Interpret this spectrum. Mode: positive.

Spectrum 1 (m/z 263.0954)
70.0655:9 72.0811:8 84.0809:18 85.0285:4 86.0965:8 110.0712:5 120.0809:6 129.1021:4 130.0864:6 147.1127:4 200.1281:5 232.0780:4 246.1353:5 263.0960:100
Best structure, with high confidence: Thiochrome, CC1=C(CCO)SC2=Nc3nc(C)ncc3CN21 (C12H14N4OS, [M+H]+). (p = 0.90). RT = 30 s.
Peak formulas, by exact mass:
- 70.0655: C4H8N+
- 72.0811: C4H10N+
- 84.0809: C5H10N+
- 110.0712: C5H8N3+
- 120.0809: C8H10N+
- 263.0960: C12H15N4OS+ (precursor)
Chance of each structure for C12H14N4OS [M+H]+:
- Thiochrome, CC1=C(CCO)SC2=Nc3nc(C)ncc3CN21 (0.90)
- none of these (0.10)

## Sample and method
Source: Mus musculus
Acquired on: Q Exactive
Preparation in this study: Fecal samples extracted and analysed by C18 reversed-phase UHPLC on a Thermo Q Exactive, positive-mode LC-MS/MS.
Time: before sleep disruption
Method: C18 RP UHPLC, Q Exactive, positive mode
Medium: regular chow diet
Material: feces
Treatment: control (no sleep disruption)
Latitude and longitude as deposited: 42.06 N, 87.67 W
Strain: C57BL/6N
Project: ONR MouseStudy
Accession: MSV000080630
